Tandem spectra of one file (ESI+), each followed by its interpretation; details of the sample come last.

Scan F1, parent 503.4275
55.0551 : 18.9 C4H7+; 57.0707 : 36.9 C4H9+; 67.0550 : 37.6 C5H7+; 69.0706 : 46.9 C5H9+; 71.0863 : 20.7 C5H11+; 81.0705 : 73.3 C6H9+; 83.0863 : 27.1 C6H11+; 93.0704 : 29.9 C7H9+; 95.0861 : 79.3 C7H11+; 97.1017 : 30.0 C7H13+; 105.0702 : 21.2 C8H9+; 107.0860 : 33.0 C8H11+; 109.1015 : 57.3 C8H13+; 119.0859 : 23.9 C9H11+; 121.1014 : 40.1 C9H13+; 123.1173 : 21.8 C9H15+; 135.1168 : 25.7 C10H15+; 503.4273 : 100.0 C33H59OS+ (precursor)
Identity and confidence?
Precursor ion composition C33H59OS+; no structure assigned. RT 14.0 min. CE 30.

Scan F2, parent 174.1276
57.0706 : 1.7; 91.0549 : 1.3; 106.0656 : 4.2; 117.0575 : 3.6; 118.0655 : 15.2 C8H8N+ loss of C4H8; 130.0652 : 1.4; 131.0735 : 3.6; 132.0810 : 51.0 C9H10N+ loss of C3H6; 144.0808 : 7.9 C10H10N+ loss of C2H6; 145.0885 : 11.3 C10H11N+•; 146.0966 : 1.9; 157.1016 : 1.7; 158.0966 : 7.3 C11H12N+ loss of CH4; 159.1042 : 14.3 C11H13N+•; 165.0836 : 1.3; 165.0958 : 1.4; 174.1278 : 100.0 C12H16N+ (precursor)
Annotation?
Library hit: 2,2,4-Trimethyl-1,2-dihydroquinoline; C12H15N; [M+H]+; CC1=CC(C)(C)Nc2ccccc21. (Organoheterocyclic compounds / Quinolines and derivatives). RT 14.0 min. CE 30.

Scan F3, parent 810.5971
60.0816 : 9.7 C3H10N+; 71.0736 : 3.5; 86.0970 : 46.4 C5H12N+; 104.1073 : 2.3; 125.0000 : 21.9 C2H6O4P+; 184.0734 : 100.0 C5H15NO4P+; 185.0767 : 2.7
Annotation?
PC 38:4, C46H84NO8P, [M+H]+; phosphatidylcholine by its class-specific fragments. Sum composition; the individual chains are not resolved. RT 14.0 min. CE 30.

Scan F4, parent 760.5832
60.0816 : 6.5 C3H10N+; 71.0736 : 2.0; 86.0971 : 41.2 C5H12N+; 87.1003 : 2.3; 104.1073 : 2.1; 125.0000 : 20.6 C2H6O4P+; 184.0734 : 100.0 C5H15NO4P+; 185.0769 : 3.5
What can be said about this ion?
phosphatidylcholine; PC 34:1; C42H82NO8P; [M+H]+. RT 14.0 min. CE 30.

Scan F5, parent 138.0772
67.0298 : 5.2 C3H3N2+ loss of C2H5N3; 69.0457 : 17.7 C3H5N2+ loss of C2H3N3; 70.0407 : 41.4; 72.9434 : 4.0; 94.0405 : 88.0 C4H4N3+ loss of CH4N2; 111.0072 : 8.0; 121.0510 : 100.0 C5H5N4+ loss of NH3; 138.0776 : 7.4 C5H8N5+ (precursor)
Best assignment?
C5H8N5+; most likely C5H7N5 as [M+H]+. No structure assigned. RT 14.0 min. CE 30.

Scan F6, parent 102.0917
58.0660 : 35.6 C3H8N+ loss of C2H4O; 59.0738 : 9.2; 60.0452 : 3.0; 72.0815 : 13.1 C4H10N+ loss of CH2O; 74.0607 : 21.8 C3H8NO+ loss of C2H4; 74.0971 : 100.0 C4H12N+ loss of CO; 102.0919 : 88.9 C5H12NO+ (precursor)
Which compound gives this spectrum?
Composition C5H12NO+; not identified further. RT 14.0 min. CE 30.

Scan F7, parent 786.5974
60.0816 : 8.6 C3H10N+; 71.0737 : 2.9; 86.0971 : 48.1 C5H12N+; 104.1076 : 2.9; 125.0000 : 22.4 C2H6O4P+; 184.0734 : 100.0 C5H15NO4P+; 185.0769 : 2.8
Which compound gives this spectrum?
PC 36:2, C44H84NO8P, [M+H]+; phosphatidylcholine by its class-specific fragments. RT 14.0 min. CE 30.

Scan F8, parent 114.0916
55.0552 : 0.6 C4H7+ loss of C2H5NO; 58.0660 : 1.2 C3H8N+ loss of C3H4O; 67.0550 : 0.6 C5H7+ loss of CH5NO; 68.0505 : 0.6 C4H6N+ loss of C2H6O; 69.0707 : 8.2 C5H9+ loss of CH3NO; 71.0498 : 1.1 C4H7O+ loss of C2H5N; 72.0815 : 1.0 C4H10N+ loss of C2H2O; 79.0549 : 10.8 C6H7+ loss of H2O + NH3; 84.0812 : 0.5 C5H10N+ loss of CH2O; 86.0973 : 0.6 C5H12N+ loss of CO; 96.0814 : 8.1 C6H10N+ loss of H2O; 97.0655 : 2.7 C6H9O+ loss of NH3; 114.0917 : 100.0 C6H12NO+ (precursor)
Which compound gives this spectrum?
Composition C6H12NO+; not identified further. RT 14.0 min. CE 30.

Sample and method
Acquired on: Thermo Q Exactive Orbitrap
Run type: pooled QC
Method: positive mode, reversed phase
This injection: material: Cultured cells; chromatography: Reversed phase; Acquity UPLC HSS T3 (150 x 2.1mm,1.8um)
Project: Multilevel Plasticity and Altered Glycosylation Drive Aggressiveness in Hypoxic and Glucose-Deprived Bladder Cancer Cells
